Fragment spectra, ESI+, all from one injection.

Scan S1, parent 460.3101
dominant | 89.060 [C4H9O2+] 133.086 [C6H13O3+]
minor | 87.044 [C4H7O2+] 177.112 [C8H17O4+]
Annotation: Likely formula C20H42O10 ([M+NH4]+, ion C20H46NO10+). Likely class: Organooxygen compounds. Estimated probability 0.98. Elutes at 3.1 min.
Structure candidates for C20H42O10 [M+NH4]+, most likely first: OCCOCCOCCOCCOCCCCOCCOCCOCCOCCO: 48% | PEG-10EO, CCOCCOCCOCCOCCOCCOCCOCCOCCOCCO: 8% | not listed: 44%

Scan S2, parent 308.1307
dominant | 308.131 [precursor]
minor | 126.037 [C6H8NS+ (loss of C10H14O3)] 146.027 [C5H8NO2S+ (loss of C11H14O)] 163.112 [C11H15O+ (loss of C5H7NO2S)] 165.037 [C9H9OS+ (loss of C7H13NO2)] 206.063 [C11H12NOS+ (loss of C5H10O2)] 252.069 [C12H14NO3S+ (loss of C4H8)] 267.156
trace | 70.065 [C4H8N+] 84.081 [C5H10N+] 86.096 [C5H12N+] 96.044 [C5H6NO+] 110.060 [C6H8NO+ (loss of C10H14O2S)] 116.070 [C5H10NO2+ (loss of C11H12OS)] 120.081 [C8H10N+ (loss of C8H12O3S)] 139.021 [C7H7OS+ (loss of C9H15NO2)] 149.082 150.055 166.861 170.027 [C7H8NO2S+ (loss of C9H14O)] 182.117 193.032 [C10H9O2S+ (loss of C6H13NO)] 211.043 [C10H11O3S+ (loss of C6H11N)] 233.012 262.125 [C15H20NOS+ (loss of CH2O2)] 267.113 279.206
Annotation: Ion C16H22NO3S+; neutral C16H21NO3S, RDBE 7; structure open. Elutes at 3.1 min.

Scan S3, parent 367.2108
dominant | 285.185 [C19H25O2+ (loss of CH6O4)] 303.195 [C19H27O3+ (loss of CH2O2 + H2O)]
major | 257.190 [C18H25O+ (loss of C2H6O5)] 267.174 [C19H23O+ (loss of CH8O5)] 349.202 [C20H29O5+ (loss of H2O)]
minor | 70.065 86.096 119.086 [C9H11+] 133.101 [C10H13+] 136.076 239.180 [C18H23+ (loss of C2H8O6)] 243.174 [C17H23O+ (loss of C3H8O5)] 273.185 [C18H25O2+ (loss of C2H6O4)] 367.213 [precursor]
trace | 84.081 95.086 [C7H11+] 109.101 [C8H13+] 189.128 [C13H17O+ (loss of C7H14O5)] 227.143 275.200
Annotation: Likely formula C20H30O6 ([M+H]+, ion C20H31O6+). Estimated probability 0.90. Elutes at 3.1 min.

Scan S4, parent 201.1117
dominant | 127.075 [C7H11O2+ (loss of C3H6O2)] 183.102 [C10H15O3+ (loss of H2O)]
major | 109.065 [C7H9O+ (loss of C3H8O3)]
minor | 57.034 [C3H5O+ (loss of C7H12O3)] 81.070 [C6H9+ (loss of C4H8O4)] 86.096 105.070 [C8H9+ (loss of C2H8O4)] 119.086 [C9H11+ (loss of CH6O4)] 128.951 137.096 [C9H13O+ (loss of CH2O2 + H2O)] 153.091 [C9H13O2+ (loss of CH4O2)] 165.091 [C10H13O2+ (loss of 2 H2O)] 201.111 [precursor]
trace | 146.961 155.975 161.030
Annotation: Composition C10H17O4+; not identified further. Estimated probability 1.00. Elutes at 3.2 min.

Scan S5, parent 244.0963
dominant | 96.044 [C5H6NO+ (loss of C9H8O2)] 131.049 [C9H7O+ (loss of C5H7NO2)] 244.097 [precursor]
major | 103.054 [C8H7+ (loss of C6H7NO3)] 107.049 [C7H7O+ (loss of C7H7NO2)]
minor | 95.060 149.060 [C9H9O2+ (loss of C5H5NO)]
trace | 112.087 203.050 221.059
Annotation: Composition C14H14NO3+; not identified further. Likely class: Phenylpropanoic acids. Estimated probability 0.94. Elutes at 3.1 min.
Structure candidates for C14H14NO3 [M]+, most likely first: 2-(3-hydroxypyridin-1-ium-1-yl)-3-phenylpropanoate, O=C(O)C(Cc1ccccc1)[n+]1cccc(O)c1: 30% | not listed: 70%

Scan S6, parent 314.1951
dominant | 268.190 [C15H26NO3+ (loss of CH2O2)]
major | 128.071 [C6H10NO2+ (loss of C10H18O3)] 314.196 [precursor]
minor | 161.060 [C10H9O2+ (loss of C6H19NO3)]
Annotation: Likely formula C16H27NO5 ([M+H]+, ion C16H28NO5+). Estimated probability 0.72. Elutes at 3.3 min.

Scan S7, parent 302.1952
dominant | 140.071 [C7H10NO2+ (loss of C8H18O3)] 266.175 [C15H24NO3+ (loss of 2 H2O)] 302.196 [precursor]
major | 112.076 [C6H10NO+ (loss of C9H18O4)] 184.133 [C10H18NO2+ (loss of C5H10O3)]
minor | 100.076 [C5H10NO+] 101.060 [C5H9O2+] 159.092 166.123 [C10H16NO+ (loss of C5H12O4)] 202.144 [C10H20NO3+ (loss of C5H8O2)] 238.180 [C14H24NO2+ (loss of CH2O2 + H2O)]
trace | 55.055 [C4H7+] 70.065 84.081 149.096 [C10H13O+ (loss of C5H15NO4)] 170.060 220.169 [C14H22NO+ (loss of CH6O4)] 248.165 [C15H22NO2+ (loss of 3 H2O)] 284.187 285.123
Annotation: Likely formula C15H27NO5 ([M+H]+, ion C15H28NO5+). Estimated probability 0.91. Elutes at 3.1 min.

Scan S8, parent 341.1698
dominant | 126.055 [C6H8NO2+] 166.050 [C8H8NO3+ (loss of C8H17NO3)] 297.145 [C14H21N2O5+ (loss of C2H4O)] 341.170 [precursor]
major | 86.096 [C5H12N+] 89.060 [C4H9O2+] 103.039 [C4H7O3+] 108.044 [C6H6NO+]
minor | 70.065 [C4H8N+] 84.081 [C5H10N+] 87.044 [C4H7O2+] 102.055 [C4H8NO2+] 111.055 [C5H7N2O+] 133.086 [C6H13O3+] 138.055 [C7H8NO2+] 170.118 [C9H16NO2+ (loss of C7H9NO4)] 182.081 [C9H12NO3+ (loss of C7H13NO3)] 251.139 [C13H19N2O3+ (loss of C3H6O3)]
trace | 130.087 131.070 164.071 [C9H10NO2+ (loss of C7H15NO4)] 295.166 297.113 297.178
Annotation: Composition C16H25N2O6+; not identified further. Likely class: Carboxylic acids and derivatives. Estimated probability 0.96. Elutes at 2.9 min.

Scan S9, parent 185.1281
dominant | 126.091 [C7H12NO+ (loss of C2H5NO)]
major | 83.086 [C6H11+ (loss of C3H6N2O2)] 185.128 [precursor]
minor | 55.055 [C4H7+ (loss of C5H10N2O2)] 168.102 [C9H14NO2+ (loss of NH3)]
Annotation: Composition C9H17N2O2+; not identified further. Estimated probability 0.94. Elutes at 3.0 min.

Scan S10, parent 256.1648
dominant | 238.155 [C12H20N3O2+ (loss of H2O)]
minor | 113.071 [C5H9N2O+ (loss of C7H13NO2)] 156.080 [C11H10N+ (loss of CH12N2O3)] 164.107 [C10H14NO+ (loss of C2H8N2O2)] 171.022 187.017 192.102 [C11H14NO2+ (loss of CH8N2O)] 210.160 [C11H20N3O+ (loss of CH2O2)] 220.096 256.162
trace | 189.032 210.112
Annotation: Best ion formula, uncertain: C12H22N3O3+. Estimated probability 0.59. Elutes at 3.2 min.

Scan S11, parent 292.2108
dominant | 274.201 [C14H28NO4+ (loss of H2O)] 292.212 [precursor]
major | 118.086 [C5H12NO2+ (loss of C9H18O3)] 195.138 [C12H19O2+ (loss of C2H11NO3)] 256.191 [C14H26NO3+ (loss of 2 H2O)]
minor | 62.060 [C2H8NO+] 84.081 [C5H10N+] 86.096 [C5H12N+] 91.055 [C7H7+] 128.070 [C6H10NO2+ (loss of C8H20O3)] 143.058 149.012 149.133 [C11H17+ (loss of C3H13NO5)] 177.008 244.191 [C13H26NO3+ (loss of CH4O2)]
trace | 55.055 69.070 88.076 95.048 [C6H7O+ (loss of C8H23NO4)] 107.086 [C8H11+ (loss of C6H19NO5)] 117.070 128.019 147.116 151.113 213.148 [C12H21O3+ (loss of C2H9NO2)] 217.067 228.102 246.171 [C12H24NO4+ (loss of C2H6O)]
Annotation: Composition C14H30NO5+; not identified further. Estimated probability 0.98. Elutes at 2.9 min.

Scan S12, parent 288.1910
dominant | 129.102 [C6H13N2O+ (loss of C7H13NO3)]
major | 72.081 [C4H10N+] 86.096 [C5H12N+]
minor | 132.102 [C6H14NO2+ (loss of C7H12N2O2)] 143.118 [C7H15N2O+ (loss of C6H11NO3)] 157.097 [C7H13N2O2+ (loss of C6H13NO2)] 189.123 [C8H17N2O3+ (loss of C5H9NO)]
trace | 55.055 203.082 225.123
Annotation: Likely formula C13H25N3O4 ([M+H]+, ion C13H26N3O4+). Likely class: Carboxylic acids and derivatives. Estimated probability 0.98. Elutes at 3.0 min.
Structure candidates for C13H25N3O4 [M+H]+, most likely first: Gly-Val-Leu, CC(C)CC(NC(=O)C(NC(=O)CN)C(C)C)C(=O)O: 32% | Gly-Val-Ile, CCC(C)C(NC(=O)C(NC(=O)CN)C(C)C)C(=O)O: 7% | not listed: 61%

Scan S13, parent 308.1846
dominant | 149.060 [C9H9O2+ (loss of C8H17NO2)] 308.185 [precursor]
major | 130.065 [C9H8N+ (loss of C8H18O4)] 182.118 [C10H16NO2+ (loss of C7H10O2)] 273.148 [C17H21O3+ (loss of H2O + NH3)]
minor | 137.060 [C8H9O2+ (loss of C9H17NO2)] 163.075 [C10H11O2+ (loss of C7H15NO2)] 165.055 [C9H9O3+ (loss of C8H17NO)] 170.060 173.060 174.055 175.076 [C11H11O2+ (loss of C6H15NO2)] 213.149 [C12H21O3+ (loss of C5H5NO)] 224.071 255.139 [C17H19O2+ (loss of 2 H2O + NH3)] 290.175 [C17H24NO3+ (loss of H2O)] 291.159 [C17H23O4+ (loss of NH3)]
trace | 86.096 [C5H12N+] 122.096 [C8H12N+ (loss of C9H14O4)] 147.044 [C9H7O2+ (loss of C8H19NO2)] 157.065 [C11H9O+ (loss of C6H17NO3)] 161.060 [C10H9O2+ (loss of C7H17NO2)] 172.076 189.091 [C12H13O2+ (loss of C5H13NO2)] 195.138 [C12H19O2+ (loss of C5H7NO2)] 208.076 236.071 247.181
Annotation: Composition C17H26NO4+; not identified further. Estimated probability 0.97. Elutes at 3.2 min.

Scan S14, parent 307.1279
dominant | 307.129 [precursor]
minor | 247.107 [C13H15N2O3+ (loss of C2H4O2)] 265.118 [C13H17N2O4+ (loss of C2H2O)] 289.118 [C15H17N2O4+ (loss of H2O)]
trace | 72.081 [C4H10N+] 84.081 [C5H10N+] 86.097 [C5H12N+] 140.071 [C7H10NO2+ (loss of C8H9NO3)] 167.081 [C8H11N2O2+ (loss of C7H8O3)] 178.086 [C10H12NO2+ (loss of C5H7NO3)] 193.852 200.070 [C12H10NO2+ (loss of C3H9NO3)] 219.114 [C12H15N2O2+ (loss of C3H4O3)] 230.078 233.044 [C12H9O5+ (loss of C3H10N2)] 261.162 262.108 [C14H16NO4+ (loss of CH3NO)] 271.106 289.151
Annotation: Likely formula C15H18N2O5 ([M+H]+, ion C15H19N2O5+). Estimated probability 0.87. Elutes at 3.2 min.
Structure candidates for C15H18N2O5 [M+H]+, most likely first: COc1ccc2c(c1OC(C)=O)NC(O)C1CCCN1C2=O: 11% | not listed: 89%

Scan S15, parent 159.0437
dominant | 131.049 [C9H7O+ (loss of CO)] 159.044 [precursor]
major | 103.054 [C8H7+ (loss of C2O2)]
minor | 104.036 113.041
trace | 125.002
Annotation: Composition C10H7O2+; not identified further. Estimated probability 0.96. Elutes at 3.3 min.
Structure candidates for C10H6O2 [M+H]+, most likely first: 1,4-Naphthoquinone, O=C1C=CC(=O)c2ccccc21: 30% | 1,2-Naphthoquinone, O=C1C=Cc2ccccc2C1=O: 13% | 3-methylideneindene-1,2-dione, C=C1C(=O)C(=O)c2ccccc21: 4% | not listed: 53%

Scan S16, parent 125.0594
dominant | 69.070 [C5H9+ (loss of C2O2)] 97.065 [C6H9O+ (loss of CO)]
major | 79.054 [C6H7+ (loss of CH2O2)]
minor | 55.018 [C3H3O+ (loss of C4H6O)] 67.054 [C5H7+ (loss of C2H2O2)] 81.070 [C6H9+ (loss of CO2)] 125.060 [precursor]
trace | 55.055 [C4H7+ (loss of C3H2O2)] 68.997 [C3HO2+ (loss of C4H8)] 76.026 83.049 102.022
Annotation: Composition C7H9O2+; not identified further. Estimated probability 1.00. Elutes at 3.0 min.

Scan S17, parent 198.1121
dominant | 152.107 [C9H14NO+ (loss of CH2O2)] 180.102 [C10H14NO2+ (loss of H2O)]
minor | 136.076 [C8H10NO+ (loss of C2H6O2)]
trace | 115.964 125.003
Annotation: Likely formula C10H15NO3 ([M+H]+, ion C10H16NO3+). Estimated probability 0.84. Elutes at 3.2 min.

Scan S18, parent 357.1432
dominant | 174.055 [C10H8NO2+ (loss of C9H13NO3)] 322.107 [C19H16NO4+ (loss of H2O + NH3)] 340.118 [C19H18NO5+ (loss of NH3)]
major | 162.055 [C9H8NO2+ (loss of C10H13NO3)] 304.097 [C19H14NO3+ (loss of 2 H2O + NH3)] 310.201
minor | 72.081 [C4H10N+] 84.081 [C5H10N+] 86.097 [C5H12N+] 130.086 [C6H12NO2+] 142.086 [C7H12NO2+] 146.060 [C9H8NO+] 159.068 160.076 [C10H10NO+ (loss of C9H11NO4)] 262.086 [C17H12NO2+ (loss of C2H9NO3)] 280.097 [C17H14NO3+ (loss of C2H7NO2)] 286.085 294.113 [C18H16NO3+ (loss of CH5NO2)] 311.205 338.197 357.145 [precursor]
trace | 70.065 [C4H8N+] 116.070 157.061 161.060 276.102 [C18H14NO2+ (loss of CH7NO3)] 292.191 328.117
Annotation: Composition C19H21N2O5+; not identified further. Estimated probability 0.99. Elutes at 3.1 min.

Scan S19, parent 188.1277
dominant | 138.091 [C8H12NO+ (loss of CH6O2)] 170.118 [C9H16NO2+ (loss of H2O)]
major | 110.096 [C7H12N+ (loss of C2H6O3)] 156.102 [C8H14NO2+ (loss of CH4O)] 164.985
minor | 95.086 [C7H11+ (loss of C2H7NO3)] 110.060 [C6H8NO+ (loss of C3H10O2)] 113.964 116.963 140.107 [C8H14NO+ (loss of CH4O2)]
trace | 74.060 [C3H8NO+ (loss of C6H10O2)] 83.086 96.044 97.065 114.091 [C6H12NO+ (loss of C3H6O2)] 134.974 146.973
Annotation: Likely formula C9H17NO3 ([M+H]+, ion C9H18NO3+). Estimated probability 0.87. Elutes at 3.2 min.

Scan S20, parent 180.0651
dominant | 56.965 108.044 [C6H6NO+ (loss of C3H4O2)] 152.071 [C8H10NO2+ (loss of CO)]
major | 97.991 134.060 [C8H8NO+ (loss of CH2O2)]
minor | 106.065 [C7H8N+ (loss of C2H2O3)] 116.002 133.035 156.050 180.065 [precursor]
trace | 80.049 134.037 137.108 139.924 157.052
Annotation: Composition C9H10NO3+; not identified further. Estimated probability 0.93. Elutes at 2.9 min.

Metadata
Organism or sample type: Pan troglodytes
Mass spectrometer: Q Exactive
Study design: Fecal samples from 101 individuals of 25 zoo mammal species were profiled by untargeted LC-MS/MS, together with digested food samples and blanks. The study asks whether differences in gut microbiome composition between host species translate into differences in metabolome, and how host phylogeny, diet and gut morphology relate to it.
Extract: 50% methanol
Method: LC-MS/MS, Q Exactive, DDA
Material: feces
Data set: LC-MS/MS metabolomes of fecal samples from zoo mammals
Keywords: Feces
Accession: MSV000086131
